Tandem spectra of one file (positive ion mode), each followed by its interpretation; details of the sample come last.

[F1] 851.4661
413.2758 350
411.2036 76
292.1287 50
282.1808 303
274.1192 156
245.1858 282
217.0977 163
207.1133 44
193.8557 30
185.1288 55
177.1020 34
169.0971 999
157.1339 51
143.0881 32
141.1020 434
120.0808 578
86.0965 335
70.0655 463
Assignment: Ion formula C43H63N8O10+; adduct and structure open. Retention time: 243 s.
Peaks:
70.0655: C4H8N+
86.0965: C5H12N+
120.0808: C8H10N+
141.1020: C7H13N2O+
157.1339: C8H17N2O+
169.0971: C8H13N2O2+
185.1288: C9H17N2O2+
207.1133: C11H15N2O2+
217.0977: C12H13N2O2+
245.1858: C12H25N2O3+
274.1192: C14H16N3O3+
282.1808: C14H24N3O3+
292.1287: C14H18N3O4+

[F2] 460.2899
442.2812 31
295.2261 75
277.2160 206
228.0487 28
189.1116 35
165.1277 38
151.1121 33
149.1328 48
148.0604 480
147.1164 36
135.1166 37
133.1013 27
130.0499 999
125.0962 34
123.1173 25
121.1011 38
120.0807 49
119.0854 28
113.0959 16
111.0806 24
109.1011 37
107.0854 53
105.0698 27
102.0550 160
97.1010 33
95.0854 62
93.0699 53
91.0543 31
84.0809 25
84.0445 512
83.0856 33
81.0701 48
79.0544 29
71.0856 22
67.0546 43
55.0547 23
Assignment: Likely formula C23H41NO8 ([M+H]+, ion C23H42NO8+). Retention time: 239 s.
Peaks:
67.0546: C5H7+
81.0701: C6H9+
84.0445: C4H6NO+
93.0699: C7H9+
95.0854: C7H11+
102.0550: C4H8NO2+
107.0854: C8H11+
120.0807: C8H10N+
130.0499: C5H8NO3+
148.0604: C5H10NO4+
149.1328: C11H17+
277.2160: C18H29O2+
295.2261: C18H31O3+

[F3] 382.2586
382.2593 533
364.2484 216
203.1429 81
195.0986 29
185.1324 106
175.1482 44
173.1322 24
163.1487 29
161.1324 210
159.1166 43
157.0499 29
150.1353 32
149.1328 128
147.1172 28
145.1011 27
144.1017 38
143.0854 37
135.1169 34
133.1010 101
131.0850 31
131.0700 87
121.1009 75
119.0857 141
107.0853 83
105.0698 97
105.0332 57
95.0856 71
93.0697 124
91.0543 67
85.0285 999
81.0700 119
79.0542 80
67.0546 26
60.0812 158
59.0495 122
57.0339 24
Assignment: Lipid: CAR 14:3;O (C21H35NO5, [M+H]+). Retention time: 236 s.
Peaks:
59.0495: C3H7O+
60.0812: C3H10N+
79.0542: C6H7+
81.0700: C6H9+
85.0285: C4H5O2+
91.0543: C7H7+
93.0697: C7H9+
95.0856: C7H11+
105.0332: C7H5O+
105.0698: C8H9+
107.0853: C8H11+
119.0857: C9H11+
121.1009: C9H13+
131.0700: C6H11O3+
133.1010: C10H13+
149.1328: C11H17+
159.1166: C12H15+
161.1324: C12H17+
175.1482: C13H19+
185.1324: C14H17+
203.1429: C14H19O+
364.2484: C21H34NO4+ (H2O lost)
382.2593: C21H36NO5+ precursor

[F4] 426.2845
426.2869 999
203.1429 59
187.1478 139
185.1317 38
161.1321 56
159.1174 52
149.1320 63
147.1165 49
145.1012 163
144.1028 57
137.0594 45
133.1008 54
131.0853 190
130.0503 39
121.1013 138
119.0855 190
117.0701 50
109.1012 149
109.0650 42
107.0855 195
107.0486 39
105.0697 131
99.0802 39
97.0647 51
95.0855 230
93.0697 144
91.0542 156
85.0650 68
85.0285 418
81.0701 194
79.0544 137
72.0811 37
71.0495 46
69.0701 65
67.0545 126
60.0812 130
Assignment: Level 3: CAR 16:3;O2 | C23H39NO6 | [M+H]+. Retention time: 237 s.
Peaks:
60.0812: C3H10N+
67.0545: C5H7+
69.0701: C5H9+
71.0495: C4H7O+
72.0811: C4H10N+
79.0544: C6H7+
81.0701: C6H9+
85.0285: C4H5O2+
85.0650: C5H9O+
91.0542: C7H7+
93.0697: C7H9+
95.0855: C7H11+
97.0647: C6H9O+
99.0802: C6H11O+
105.0697: C8H9+
107.0486: C7H7O+
107.0855: C8H11+
109.0650: C7H9O+
109.1012: C8H13+
117.0701: C9H9+
119.0855: C9H11+
121.1013: C9H13+
130.0503: C5H8NO3+
131.0853: C10H11+
133.1008: C10H13+
137.0594: C8H9O2+
144.1028: C7H14NO2+
145.1012: C11H13+
147.1165: C11H15+
149.1320: C11H17+
159.1174: C12H15+
161.1321: C12H17+
185.1317: C14H17+
187.1478: C14H19+
203.1429: C14H19O+
426.2869: C23H40NO6+ precursor

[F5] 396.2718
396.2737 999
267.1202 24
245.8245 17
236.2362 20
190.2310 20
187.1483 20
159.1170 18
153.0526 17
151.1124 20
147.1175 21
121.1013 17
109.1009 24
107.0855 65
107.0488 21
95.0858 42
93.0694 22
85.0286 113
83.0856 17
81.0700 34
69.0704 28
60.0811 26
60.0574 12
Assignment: Fragments are those of a acylcarnitine. Mass fits CAR 15:3;O, C22H37NO5, as [M+H]+. Only the carbons, unsaturation and extra oxygens of the chain are known. Retention time: 235 s.
Peaks:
60.0811: C3H10N+
69.0704: C5H9+
81.0700: C6H9+
83.0856: C6H11+
85.0286: C4H5O2+
93.0694: C7H9+
95.0858: C7H11+
107.0488: C7H7O+
107.0855: C8H11+
109.1009: C8H13+
121.1013: C9H13+
147.1175: C11H15+
151.1124: C10H15O+
159.1170: C12H15+
187.1483: C14H19+
236.2362: C16H30N+
396.2737: C22H38NO5+ precursor

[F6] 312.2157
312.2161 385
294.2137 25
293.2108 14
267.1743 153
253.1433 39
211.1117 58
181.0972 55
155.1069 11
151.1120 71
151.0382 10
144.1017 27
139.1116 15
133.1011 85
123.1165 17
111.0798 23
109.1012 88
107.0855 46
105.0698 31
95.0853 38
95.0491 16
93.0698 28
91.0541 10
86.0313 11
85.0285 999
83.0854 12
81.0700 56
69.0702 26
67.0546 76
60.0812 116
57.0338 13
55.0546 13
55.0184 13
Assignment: CAR 10:2, C17H29NO4, [M+H]+; acylcarnitine by its class-specific fragments. Retention time: 241 s.
Peaks:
60.0812: C3H10N+
67.0546: C5H7+
81.0700: C6H9+
85.0285: C4H5O2+
107.0855: C8H11+
109.1012: C8H13+
133.1011: C10H13+
151.1120: C10H15O+
312.2161: C17H30NO4+ precursor

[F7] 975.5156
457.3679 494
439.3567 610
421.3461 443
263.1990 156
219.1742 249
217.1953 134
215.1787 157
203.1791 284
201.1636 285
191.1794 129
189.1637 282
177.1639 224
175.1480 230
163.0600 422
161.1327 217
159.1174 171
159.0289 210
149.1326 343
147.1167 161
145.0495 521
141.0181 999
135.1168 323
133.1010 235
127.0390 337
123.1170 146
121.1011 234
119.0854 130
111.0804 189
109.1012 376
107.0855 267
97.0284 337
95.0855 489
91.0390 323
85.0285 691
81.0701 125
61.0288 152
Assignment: Ion formula C48H79O20+; adduct and structure open. Retention time: 239 s.
Peaks:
61.0288: C2H5O2+
81.0701: C6H9+
85.0285: C4H5O2+
91.0390: C3H7O3+
95.0855: C7H11+
97.0284: C5H5O2+
107.0855: C8H11+
109.1012: C8H13+
111.0804: C7H11O+
119.0854: C9H11+
121.1011: C9H13+
123.1170: C9H15+
127.0390: C6H7O3+
133.1010: C10H13+
135.1168: C10H15+
141.0181: C6H5O4+
145.0495: C6H9O4+
147.1167: C11H15+
149.1326: C11H17+
159.0289: C6H7O5+
159.1174: C12H15+
161.1327: C12H17+
163.0600: C6H11O5+
175.1480: C13H19+
177.1639: C13H21+
189.1637: C14H21+
191.1794: C14H23+
201.1636: C15H21+
203.1791: C15H23+
215.1787: C16H23+
217.1953: C16H25+
219.1742: C15H23O+
421.3461: C30H45O+
439.3567: C30H47O2+
457.3679: C30H49O3+

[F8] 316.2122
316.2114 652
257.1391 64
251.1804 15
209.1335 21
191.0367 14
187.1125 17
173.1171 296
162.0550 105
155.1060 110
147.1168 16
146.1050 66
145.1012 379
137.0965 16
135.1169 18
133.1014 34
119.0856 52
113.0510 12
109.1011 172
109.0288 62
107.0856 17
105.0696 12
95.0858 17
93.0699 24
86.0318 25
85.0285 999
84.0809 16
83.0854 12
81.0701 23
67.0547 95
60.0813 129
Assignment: Lipid: CAR 9:1;O (C16H29NO5, [M+H]+). Retention time: 237 s.
Peaks:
60.0813: C3H10N+
67.0547: C5H7+
85.0285: C4H5O2+
109.0288: C6H5O2+
109.1011: C8H13+
119.0856: C9H11+
145.1012: C11H13+
155.1060: C9H15O2+
162.0550: C9H8NO2+
173.1171: C9H17O3+
257.1391: C13H21O5+ (C3H9N lost)
316.2114: C16H30NO5+ precursor

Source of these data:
Species: Mus musculus
Acquired on: Q Exactive
Preparation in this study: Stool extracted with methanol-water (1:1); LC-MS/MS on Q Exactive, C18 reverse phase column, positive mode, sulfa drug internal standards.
Run details: latitude and longitude as deposited: 42.06 N, 87.67 W; method: C18 reverse phase, positive mode, Q Exactive; material: stool; sleep: ad libitum; extract: methanol-water (1:1); time: surgery; treatment: MV; strain: C57BL/6N
Data set: ONR Primary - Stool
Tags: sleep, GNPS, ONR, Stool, Metabolomics
MassIVE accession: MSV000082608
